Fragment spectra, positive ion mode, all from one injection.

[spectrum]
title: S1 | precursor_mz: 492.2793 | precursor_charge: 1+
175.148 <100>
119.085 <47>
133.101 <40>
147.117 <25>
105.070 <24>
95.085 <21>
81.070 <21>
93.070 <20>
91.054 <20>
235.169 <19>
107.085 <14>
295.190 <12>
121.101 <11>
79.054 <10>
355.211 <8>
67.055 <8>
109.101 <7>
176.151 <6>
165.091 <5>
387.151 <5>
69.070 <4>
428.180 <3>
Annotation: Ion C23H42NO10+, likely [M+NH4]+ of C23H38O10; structure open. Observed at 5.6 min.
Annotated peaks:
- 67.055 C5H7+
- 69.070 C5H9+
- 79.054 C6H7+
- 81.070 C6H9+
- 91.054 C7H7+
- 93.070 C7H9+
- 95.085 C7H11+
- 105.070 C8H9+
- 107.085 C8H11+
- 109.101 C8H13+
- 119.085 C9H11+
- 121.101 C9H13+
- 147.117 C11H15+
- 165.091 C10H13O2+
- 175.148 C13H19+
- 235.169 C15H23O2+
- 295.190 C17H27O4+
- 355.211 C19H31O6+

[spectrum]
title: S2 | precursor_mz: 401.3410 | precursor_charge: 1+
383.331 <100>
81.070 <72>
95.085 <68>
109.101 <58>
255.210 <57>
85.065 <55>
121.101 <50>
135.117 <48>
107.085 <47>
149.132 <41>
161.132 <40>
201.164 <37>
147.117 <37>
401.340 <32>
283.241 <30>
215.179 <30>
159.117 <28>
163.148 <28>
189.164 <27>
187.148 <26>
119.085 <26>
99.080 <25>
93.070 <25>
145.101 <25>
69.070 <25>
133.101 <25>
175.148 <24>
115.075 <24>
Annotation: Composition C27H45O2+; not identified further. Likely class: Steroids and steroid derivatives. Observed at 5.6 min.
Annotated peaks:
- 69.070 C5H9+
- 81.070 C6H9+
- 85.065 C5H9O+
- 93.070 C7H9+
- 95.085 C7H11+
- 99.080 C6H11O+
- 107.085 C8H11+
- 109.101 C8H13+
- 115.075 C6H11O2+
- 119.085 C9H11+
- 121.101 C9H13+
- 135.117 C10H15+
- 145.101 C11H13+
- 147.117 C11H15+
- 149.132 C11H17+
- 159.117 C12H15+
- 161.132 C12H17+
- 163.148 C12H19+
- 175.148 C13H19+
- 187.148 C14H19+
- 189.164 C14H21+
- 201.164 C15H21+
- 215.179 C16H23+
- 255.210 C19H27+
- 283.241 C21H31+
- 383.331 C27H43O+ (H2O lost)
- 401.340 C27H45O2+ (precursor)

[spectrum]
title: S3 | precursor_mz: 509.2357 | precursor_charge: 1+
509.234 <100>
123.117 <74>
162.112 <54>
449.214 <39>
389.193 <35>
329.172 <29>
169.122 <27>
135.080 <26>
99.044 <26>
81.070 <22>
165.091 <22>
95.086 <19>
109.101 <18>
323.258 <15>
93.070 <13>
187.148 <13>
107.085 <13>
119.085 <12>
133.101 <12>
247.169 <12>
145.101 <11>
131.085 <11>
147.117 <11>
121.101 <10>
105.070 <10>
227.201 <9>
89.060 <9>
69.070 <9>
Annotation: Ion C24H38NaO10+, likely [M+Na]+ of C24H38O10; structure open. Observed at 5.6 min.
Annotated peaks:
- 69.070 C5H9+
- 81.070 C6H9+
- 89.060 C4H9O2+
- 93.070 C7H9+
- 95.086 C7H11+
- 99.044 C5H7O2+
- 105.070 C8H9+
- 107.085 C8H11+
- 109.101 C8H13+
- 119.085 C9H11+
- 121.101 C9H13+
- 123.117 C9H15+
- 131.085 C10H11+
- 135.080 C9H11O+
- 145.101 C11H13+
- 147.117 C11H15+
- 165.091 C10H13O2+
- 169.122 C10H17O2+
- 187.148 C14H19+
- 227.201 C14H27O2+
- 247.169 C16H23O2+
- 323.258 C20H35O3+
- 329.172 C18H26NaO4+
- 389.193 C20H30NaO6+
- 449.214 C22H34NaO8+ (C2H4O2 lost)
- 509.234 C24H38NaO10+ (precursor)

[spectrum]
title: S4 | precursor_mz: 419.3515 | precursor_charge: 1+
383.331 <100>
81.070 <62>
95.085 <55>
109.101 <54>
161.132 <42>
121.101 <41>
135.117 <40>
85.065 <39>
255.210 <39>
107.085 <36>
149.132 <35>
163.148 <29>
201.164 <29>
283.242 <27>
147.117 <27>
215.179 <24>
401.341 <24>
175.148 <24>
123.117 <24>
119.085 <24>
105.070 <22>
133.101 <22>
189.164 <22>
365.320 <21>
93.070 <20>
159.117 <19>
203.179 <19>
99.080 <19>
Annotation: Level 3: related to the [M+H]+ ion of Panaxadiol, CC1(C)CCCC(C)(C2CCC3(C)C2C(O)CC2C4(C)CCC(O)C(C)(C)C4CCC23C)O1, with -C3H6 (-42.0470 Da). 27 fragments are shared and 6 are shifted. So [M+H]+ of C27H46O3. Treat the relationship as a lead only. Observed at 5.6 min.
Annotated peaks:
- 81.070 C6H9+
- 85.065 C5H9O+
- 93.070 C7H9+
- 95.085 C7H11+
- 99.080 C6H11O+
- 105.070 C8H9+
- 107.085 C8H11+
- 109.101 C8H13+
- 119.085 C9H11+
- 121.101 C9H13+
- 123.117 C9H15+
- 135.117 C10H15+
- 147.117 C11H15+
- 149.132 C11H17+
- 159.117 C12H15+
- 161.132 C12H17+
- 163.148 C12H19+
- 175.148 C13H19+
- 189.164 C14H21+
- 201.164 C15H21+
- 203.179 C15H23+
- 215.179 C16H23+
- 365.320 C27H41+ (3 H2O lost)
- 383.331 C27H43O+ (2 H2O lost)
- 401.341 C27H45O2+ (H2O lost)

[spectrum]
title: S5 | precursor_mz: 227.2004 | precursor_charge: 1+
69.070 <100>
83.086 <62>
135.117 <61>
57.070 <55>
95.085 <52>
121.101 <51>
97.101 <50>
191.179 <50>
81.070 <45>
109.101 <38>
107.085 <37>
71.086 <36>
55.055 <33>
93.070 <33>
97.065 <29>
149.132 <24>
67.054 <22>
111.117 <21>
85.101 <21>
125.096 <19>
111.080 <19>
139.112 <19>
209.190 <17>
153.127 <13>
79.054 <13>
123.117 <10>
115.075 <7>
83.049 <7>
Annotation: Composition C14H27O2+; not identified further. Observed at 5.6 min.
Annotated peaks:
- 55.055 C4H7+
- 57.070 C4H9+
- 67.054 C5H7+
- 69.070 C5H9+
- 71.086 C5H11+
- 79.054 C6H7+
- 81.070 C6H9+
- 83.049 C5H7O+
- 83.086 C6H11+
- 85.101 C6H13+
- 93.070 C7H9+
- 95.085 C7H11+
- 97.065 C6H9O+
- 97.101 C7H13+
- 107.085 C8H11+
- 109.101 C8H13+
- 111.080 C7H11O+
- 111.117 C8H15+
- 115.075 C6H11O2+
- 121.101 C9H13+
- 123.117 C9H15+
- 125.096 C8H13O+
- 139.112 C9H15O+ (C5H12O lost)
- 149.132 C11H17+ (C3H10O2 lost)
- 153.127 C10H17O+ (C4H10O lost)
- 191.179 C14H23+ (2 H2O lost)
- 209.190 C14H25O+ (H2O lost)

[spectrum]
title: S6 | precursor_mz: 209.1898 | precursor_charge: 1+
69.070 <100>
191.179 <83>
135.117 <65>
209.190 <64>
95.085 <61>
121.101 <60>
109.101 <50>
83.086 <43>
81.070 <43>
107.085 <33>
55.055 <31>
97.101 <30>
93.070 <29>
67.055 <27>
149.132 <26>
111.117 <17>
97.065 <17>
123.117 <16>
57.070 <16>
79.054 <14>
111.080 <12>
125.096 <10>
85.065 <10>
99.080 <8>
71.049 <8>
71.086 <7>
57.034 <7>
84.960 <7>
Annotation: Composition C14H25O+; not identified further. Observed at 5.6 min.
Annotated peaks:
- 55.055 C4H7+
- 57.034 C3H5O+
- 57.070 C4H9+
- 67.055 C5H7+
- 69.070 C5H9+
- 71.049 C4H7O+
- 71.086 C5H11+
- 79.054 C6H7+
- 81.070 C6H9+
- 83.086 C6H11+
- 85.065 C5H9O+
- 93.070 C7H9+
- 95.085 C7H11+
- 97.065 C6H9O+
- 97.101 C7H13+
- 99.080 C6H11O+
- 107.085 C8H11+
- 109.101 C8H13+
- 111.080 C7H11O+ (C7H14 lost)
- 111.117 C8H15+ (C6H10O lost)
- 121.101 C9H13+ (C5H12O lost)
- 123.117 C9H15+ (C5H10O lost)
- 125.096 C8H13O+ (C6H12 lost)
- 135.117 C10H15+ (C4H10O lost)
- 149.132 C11H17+ (C3H8O lost)
- 191.179 C14H23+ (H2O lost)
- 209.190 C14H25O+ (precursor)

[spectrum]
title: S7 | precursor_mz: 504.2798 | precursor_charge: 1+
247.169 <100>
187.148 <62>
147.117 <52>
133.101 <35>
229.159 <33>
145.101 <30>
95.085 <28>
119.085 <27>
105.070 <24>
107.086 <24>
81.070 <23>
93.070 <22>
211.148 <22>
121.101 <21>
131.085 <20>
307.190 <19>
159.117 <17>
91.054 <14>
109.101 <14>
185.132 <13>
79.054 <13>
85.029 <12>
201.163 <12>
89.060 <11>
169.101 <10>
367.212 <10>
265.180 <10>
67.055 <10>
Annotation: Ion C24H42NO10+, likely [M+NH4]+ of C24H38O10; structure open. Observed at 5.6 min.
Annotated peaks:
- 67.055 C5H7+
- 79.054 C6H7+
- 81.070 C6H9+
- 85.029 C4H5O2+
- 89.060 C4H9O2+
- 91.054 C7H7+
- 93.070 C7H9+
- 95.085 C7H11+
- 105.070 C8H9+
- 107.086 C8H11+
- 109.101 C8H13+
- 119.085 C9H11+
- 121.101 C9H13+
- 131.085 C10H11+
- 145.101 C11H13+
- 147.117 C11H15+
- 159.117 C12H15+
- 169.101 C13H13+
- 185.132 C14H17+
- 187.148 C14H19+
- 201.163 C15H21+
- 211.148 C16H19+
- 229.159 C16H21O+
- 247.169 C16H23O2+
- 265.180 C16H25O3+
- 307.190 C18H27O4+
- 367.212 C20H31O6+

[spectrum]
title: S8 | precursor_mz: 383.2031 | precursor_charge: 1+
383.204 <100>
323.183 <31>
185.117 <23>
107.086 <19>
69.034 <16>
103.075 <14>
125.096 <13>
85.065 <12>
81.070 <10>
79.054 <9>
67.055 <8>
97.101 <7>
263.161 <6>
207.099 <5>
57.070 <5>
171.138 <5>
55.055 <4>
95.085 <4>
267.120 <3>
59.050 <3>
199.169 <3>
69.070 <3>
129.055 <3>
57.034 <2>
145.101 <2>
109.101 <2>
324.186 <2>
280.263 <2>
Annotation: Ion C18H32NaO7+, likely [M+Na]+ of C18H32O7; structure open. Observed at 5.6 min.
Annotated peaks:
- 55.055 C4H7+
- 57.034 C3H5O+
- 57.070 C4H9+
- 59.050 C3H7O+
- 67.055 C5H7+
- 69.034 C4H5O+
- 69.070 C5H9+
- 79.054 C6H7+
- 81.070 C6H9+
- 85.065 C5H9O+
- 95.085 C7H11+
- 97.101 C7H13+
- 103.075 C5H11O2+
- 107.086 C8H11+
- 109.101 C8H13+
- 125.096 C8H13O+
- 129.055 C6H9O3+
- 145.101 C11H13+
- 171.138 C10H19O2+
- 185.117 C10H17O3+
- 199.169 C12H23O2+
- 207.099 C10H16NaO3+
- 263.161 C14H24NaO3+
- 267.120 C12H20NaO5+
- 323.183 C16H28NaO5+ (C2H4O2 lost)
- 383.204 C18H32NaO7+ (precursor)

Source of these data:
Organism or sample type: Homo sapiens
Instrument: Q Exactive
Study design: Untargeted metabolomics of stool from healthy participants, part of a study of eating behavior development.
Extract: ethanol-water (9:1)
Clinical group: healthy
Material: stool
Method: C18 RP-UHPLC, Q Exactive, positive mode
Study: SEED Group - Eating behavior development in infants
Keywords: Metabolomics
Repository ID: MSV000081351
